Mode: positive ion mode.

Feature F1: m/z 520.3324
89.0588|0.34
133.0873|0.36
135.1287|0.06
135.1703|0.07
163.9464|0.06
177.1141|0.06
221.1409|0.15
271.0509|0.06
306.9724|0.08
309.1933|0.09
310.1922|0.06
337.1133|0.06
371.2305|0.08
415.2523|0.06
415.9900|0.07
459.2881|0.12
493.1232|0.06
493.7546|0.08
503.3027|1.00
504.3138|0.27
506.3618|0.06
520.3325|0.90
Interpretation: The ion is C22H50NO12+. It comes off at 141 s.
Peaks:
  89.0588 = C4H9O2+
  415.2523 = C18H39O10+
  503.3027 = C22H47O12+ loss of NH3
  520.3325 = precursor

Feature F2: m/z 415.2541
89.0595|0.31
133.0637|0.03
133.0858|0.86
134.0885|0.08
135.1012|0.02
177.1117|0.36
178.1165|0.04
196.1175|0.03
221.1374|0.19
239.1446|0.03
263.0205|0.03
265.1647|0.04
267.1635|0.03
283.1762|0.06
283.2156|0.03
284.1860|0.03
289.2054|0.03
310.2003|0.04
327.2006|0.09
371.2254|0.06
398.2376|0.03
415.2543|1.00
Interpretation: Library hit: Nonaethylene glycol; C18H38O10; [M+H]+; OCCOCCOCCOCCOCCOCCOCCOCCOCCO. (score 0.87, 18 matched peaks). It comes off at 155 s.
Peaks:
  89.0595 = C4H9O2+ (*CCOCCO)
  133.0858 = C6H13O3+ (*CCOCCOCCO)
  177.1117 = C8H17O4+ (*CCOCCOCCOCCO)
  221.1374 = C10H21O5+ (*CCOCCOCCOCCOCCO)
  265.1647 = C12H25O6+ (*CCOCCOCCOCCOCCOCCO)
  283.1762 = C12H27O7+ (*OCCOCCOCCOCCOCCOCCO)
  327.2006 = C14H31O8+ (*OCCOCCOCCOCCOCCOCCOCCO)
  371.2254 = C16H35O9+ loss of C2H4O
  415.2543 = precursor

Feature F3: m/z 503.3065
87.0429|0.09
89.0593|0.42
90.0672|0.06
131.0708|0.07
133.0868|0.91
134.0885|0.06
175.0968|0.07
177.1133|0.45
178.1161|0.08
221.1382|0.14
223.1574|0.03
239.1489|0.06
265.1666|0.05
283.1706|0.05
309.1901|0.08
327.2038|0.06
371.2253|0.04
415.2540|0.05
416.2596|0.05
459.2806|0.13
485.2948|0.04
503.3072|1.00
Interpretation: Tentative: undecaethylene glycol (C22H46O12, [M+H]+), OCCOCCOCCOCCOCCOCCOCCOCCOCCOCCOCCO, or a close isomer. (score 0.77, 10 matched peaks). It comes off at 168 s.
Peaks:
  87.0429 = C4H7O2+
  89.0593 = C4H9O2+
  131.0708 = C6H11O3+
  133.0868 = C6H13O3+
  175.0968 = C8H15O4+
  177.1133 = C8H17O4+
  221.1382 = C10H21O5+
  239.1489 = C10H23O6+
  265.1666 = C12H25O6+
  327.2038 = C14H31O8+
  459.2806 = C20H43O11+ loss of C2H4O
  503.3072 = precursor

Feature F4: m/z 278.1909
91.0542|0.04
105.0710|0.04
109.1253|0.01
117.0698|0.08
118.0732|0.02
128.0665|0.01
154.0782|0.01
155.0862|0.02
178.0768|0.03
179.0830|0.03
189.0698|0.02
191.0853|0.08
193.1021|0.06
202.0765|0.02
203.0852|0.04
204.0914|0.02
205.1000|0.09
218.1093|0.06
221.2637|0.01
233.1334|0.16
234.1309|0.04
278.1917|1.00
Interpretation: The ion is C20H24N+. Likely class: Dibenzocycloheptenes. It comes off at 255 s.
Peaks:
  91.0542 = C7H7+
  105.0710 = C8H9+
  117.0698 = C9H9+
  155.0862 = C12H11+
  191.0853 = C15H11+ loss of C5H13N
  193.1021 = C15H13+ loss of C5H11N
  205.1000 = C16H13+ loss of C4H11N
  233.1334 = C18H17+ loss of C2H7N
  278.1917 = precursor

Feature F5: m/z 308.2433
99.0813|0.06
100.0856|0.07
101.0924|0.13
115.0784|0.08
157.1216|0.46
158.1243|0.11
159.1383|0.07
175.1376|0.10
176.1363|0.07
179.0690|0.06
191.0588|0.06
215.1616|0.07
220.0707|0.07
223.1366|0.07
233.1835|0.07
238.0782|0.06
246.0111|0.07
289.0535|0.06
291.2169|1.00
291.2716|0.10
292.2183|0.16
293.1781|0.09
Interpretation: The ion is C15H34NO5+. Another ion of the same compound would help confirm this. It comes off at 256 s.
Peaks:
  99.0813 = C6H11O+
  157.1216 = C9H17O2+
  159.1383 = C9H19O2+
  291.2169 = C15H31O5+ loss of NH3

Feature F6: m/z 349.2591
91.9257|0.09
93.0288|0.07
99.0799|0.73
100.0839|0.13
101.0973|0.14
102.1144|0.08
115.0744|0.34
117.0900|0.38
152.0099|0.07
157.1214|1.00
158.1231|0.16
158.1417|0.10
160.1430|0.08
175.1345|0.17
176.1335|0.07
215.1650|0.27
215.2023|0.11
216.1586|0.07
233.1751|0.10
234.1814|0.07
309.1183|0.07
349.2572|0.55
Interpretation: The ion is C18H37O6+. It comes off at 284 s.
Peaks:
  99.0799 = C6H11O+
  101.0973 = C6H13O+
  115.0744 = C6H11O2+
  117.0900 = C6H13O2+
  157.1214 = C9H17O2+
  215.1650 = C12H23O3+
  233.1751 = C12H25O4+
  349.2572 = precursor

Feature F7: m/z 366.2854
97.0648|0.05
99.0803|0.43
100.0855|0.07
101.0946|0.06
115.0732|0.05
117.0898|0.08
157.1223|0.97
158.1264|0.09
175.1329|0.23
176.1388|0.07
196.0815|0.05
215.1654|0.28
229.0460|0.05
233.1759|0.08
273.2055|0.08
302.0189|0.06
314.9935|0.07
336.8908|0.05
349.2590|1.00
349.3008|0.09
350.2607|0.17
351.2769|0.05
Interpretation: Likely formula C18H36O6 ([M+NH4]+, ion C18H40NO6+). It comes off at 284 s.
Ranked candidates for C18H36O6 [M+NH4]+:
  CC1COC(C)COC(C)COC(C)COC(C)COC(C)CO1, p=0.08
  1,5,9,13,17,21-hexaoxacyclotetracosane, C1COCCCOCCCOCCCOCCCOCCCOC1, p=0.04
  C=CCOCC(C)OCC(C)OCC(C)OCC(C)OCC(C)O, p=0.03
  other, p=0.85
Peaks:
  97.0648 = C6H9O+
  99.0803 = C6H11O+
  101.0946 = C6H13O+
  117.0898 = C6H13O2+
  157.1223 = C9H17O2+
  175.1329 = C9H19O3+
  196.0815 = C6H14NO6+
  233.1759 = C12H25O4+
  273.2055 = C15H29O4+ loss of C3H11NO2
  349.2590 = C18H37O6+ loss of NH3

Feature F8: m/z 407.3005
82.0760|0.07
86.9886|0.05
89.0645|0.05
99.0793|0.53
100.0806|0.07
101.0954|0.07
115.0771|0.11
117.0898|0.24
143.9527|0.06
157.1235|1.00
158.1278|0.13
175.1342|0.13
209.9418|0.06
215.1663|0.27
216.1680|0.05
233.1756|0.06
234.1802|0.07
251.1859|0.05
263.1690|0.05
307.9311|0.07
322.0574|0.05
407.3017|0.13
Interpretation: The ion is C21H43O7+. Another ion of the same compound would help confirm this. It comes off at 308 s.
Peaks:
  99.0793 = C6H11O+
  101.0954 = C6H13O+
  117.0898 = C6H13O2+
  157.1235 = C9H17O2+
  175.1342 = C9H19O3+
  233.1756 = C12H25O4+
  251.1859 = C12H27O5+
  407.3017 = precursor

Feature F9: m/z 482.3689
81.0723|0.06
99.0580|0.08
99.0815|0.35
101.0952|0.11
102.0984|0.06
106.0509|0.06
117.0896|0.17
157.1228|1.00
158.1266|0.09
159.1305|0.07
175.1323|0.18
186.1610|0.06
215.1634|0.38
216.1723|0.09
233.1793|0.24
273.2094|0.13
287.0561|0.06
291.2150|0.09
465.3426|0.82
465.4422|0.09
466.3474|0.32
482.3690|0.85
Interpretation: The ion is C24H52NO8+. It comes off at 330 s.
Peaks:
  99.0815 = C6H11O+
  101.0952 = C6H13O+
  117.0896 = C6H13O2+
  157.1228 = C9H17O2+
  175.1323 = C9H19O3+
  215.1634 = C12H23O3+
  291.2150 = C15H31O5+
  465.3426 = C24H49O8+ loss of NH3
  482.3690 = precursor

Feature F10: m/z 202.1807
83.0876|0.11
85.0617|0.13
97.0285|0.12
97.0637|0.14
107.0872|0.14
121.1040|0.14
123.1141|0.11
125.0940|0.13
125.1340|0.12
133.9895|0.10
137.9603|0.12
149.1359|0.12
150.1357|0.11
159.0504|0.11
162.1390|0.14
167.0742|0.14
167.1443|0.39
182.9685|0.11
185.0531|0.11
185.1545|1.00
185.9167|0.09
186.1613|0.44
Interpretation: The ion is C11H24NO2+. It comes off at 344 s.
Peaks:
  97.0637 = C6H9O+
  167.1443 = C11H19O+ loss of H2O + NH3
  185.1545 = C11H21O2+ loss of NH3

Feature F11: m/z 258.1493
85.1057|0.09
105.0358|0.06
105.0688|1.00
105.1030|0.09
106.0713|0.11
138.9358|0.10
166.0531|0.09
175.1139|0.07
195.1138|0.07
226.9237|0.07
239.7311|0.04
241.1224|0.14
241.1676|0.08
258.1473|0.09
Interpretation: The ion is C16H20NO2+. It comes off at 356 s.
Peaks:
  105.0688 = C8H9+
  241.1224 = C16H17O2+ loss of NH3
  258.1473 = precursor

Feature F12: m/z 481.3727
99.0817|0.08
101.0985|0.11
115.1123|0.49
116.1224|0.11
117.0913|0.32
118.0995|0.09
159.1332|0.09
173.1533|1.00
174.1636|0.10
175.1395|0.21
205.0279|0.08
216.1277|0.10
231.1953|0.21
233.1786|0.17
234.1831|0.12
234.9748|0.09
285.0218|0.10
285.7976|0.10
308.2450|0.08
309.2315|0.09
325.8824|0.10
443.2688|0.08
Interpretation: The ion is C25H53O8+. Another ion of the same compound would help confirm this. It comes off at 370 s.
Peaks:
  99.0817 = C6H11O+
  115.1123 = C7H15O+
  117.0913 = C6H13O2+
  173.1533 = C10H21O2+
  231.1953 = C13H27O3+

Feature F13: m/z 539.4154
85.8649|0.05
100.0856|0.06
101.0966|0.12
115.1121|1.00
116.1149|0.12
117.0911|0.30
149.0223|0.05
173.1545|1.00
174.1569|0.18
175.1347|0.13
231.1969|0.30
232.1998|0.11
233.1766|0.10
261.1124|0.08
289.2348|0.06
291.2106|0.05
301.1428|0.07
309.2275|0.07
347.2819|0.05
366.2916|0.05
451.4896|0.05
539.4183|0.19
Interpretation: Likely formula C28H58O9 ([M+H]+, ion C28H59O9+). It comes off at 390 s.
Ranked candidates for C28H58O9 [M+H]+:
  CCCCOC(C)COC(C)COC(C)COC(C)COC(C)COC(C)COC(C)COC(C)CO, p=0.17
  CCCCOCC(C)OCC(C)OCC(C)OCC(C)OCC(C)OCC(C)OCC(C)OCC(C)O, p=0.15
  other, p=0.68
Peaks:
  101.0966 = C6H13O+
  115.1121 = C7H15O+
  117.0911 = C6H13O2+
  149.0223 = C8H5O3+
  173.1545 = C10H21O2+
  231.1969 = C13H27O3+
  233.1766 = C12H25O4+
  289.2348 = C16H33O4+
  291.2106 = C22H27+
  309.2275 = C15H33O6+
  347.2819 = C19H39O5+
  539.4183 = precursor

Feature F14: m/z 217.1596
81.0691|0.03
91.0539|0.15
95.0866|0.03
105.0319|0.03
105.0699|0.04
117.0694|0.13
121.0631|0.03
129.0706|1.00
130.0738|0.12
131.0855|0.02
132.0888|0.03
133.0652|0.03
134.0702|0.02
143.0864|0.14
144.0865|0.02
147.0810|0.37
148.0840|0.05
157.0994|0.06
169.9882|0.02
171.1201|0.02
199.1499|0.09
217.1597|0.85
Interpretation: The ion is C15H21O+. It comes off at 410 s.
Peaks:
  91.0539 = C7H7+
  117.0694 = C9H9+
  129.0706 = C10H9+ loss of C5H12O
  143.0864 = C11H11+ loss of C4H10O
  147.0810 = C10H11O+ loss of C5H10
  217.1597 = precursor

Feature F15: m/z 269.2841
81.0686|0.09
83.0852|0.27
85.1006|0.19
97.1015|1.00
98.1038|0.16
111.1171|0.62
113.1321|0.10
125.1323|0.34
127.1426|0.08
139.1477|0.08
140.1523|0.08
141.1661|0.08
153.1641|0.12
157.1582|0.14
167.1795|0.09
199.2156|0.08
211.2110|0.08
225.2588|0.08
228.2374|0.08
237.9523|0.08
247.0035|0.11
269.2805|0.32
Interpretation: The ion is C18H37O+. It comes off at 415 s.
Peaks:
  81.0686 = C6H9+
  83.0852 = C6H11+
  85.1006 = C6H13+
  97.1015 = C7H13+
  111.1171 = C8H15+
  113.1321 = C8H17+
  125.1323 = C9H17+
  139.1477 = C10H19+
  153.1641 = C11H21+
  157.1582 = C10H21O+
  167.1795 = C12H23+
  225.2588 = C16H33+ loss of C2H4O
  269.2805 = precursor

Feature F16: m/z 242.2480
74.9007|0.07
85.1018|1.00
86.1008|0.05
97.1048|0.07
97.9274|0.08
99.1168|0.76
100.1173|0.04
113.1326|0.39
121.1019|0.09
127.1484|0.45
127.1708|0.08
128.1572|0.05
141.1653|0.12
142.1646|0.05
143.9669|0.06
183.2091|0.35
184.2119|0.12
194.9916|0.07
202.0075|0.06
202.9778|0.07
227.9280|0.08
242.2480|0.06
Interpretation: The ion is C15H32NO+. It comes off at 434 s.
Peaks:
  85.1018 = C6H13+
  99.1168 = C7H15+
  113.1326 = C8H17+
  121.1019 = C9H13+
  127.1484 = C9H19+
  183.2091 = C13H27+ loss of C2H5NO
  242.2480 = precursor

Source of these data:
Organism listed for the study: Homo sapiens
Mass spectrometer: maXis
Preparation in this study: Products extracted in 50:50 ethanol/water, dried, resuspended with internal standards (fluconazole, amitriptyline); UPLC C18 column, maXis Q-TOF, positive ESI, data-dependent MS/MS, m/z 80-2000.
Material: personal beauty product
Method: UPLC-Q-TOF maXis positive mode
Title: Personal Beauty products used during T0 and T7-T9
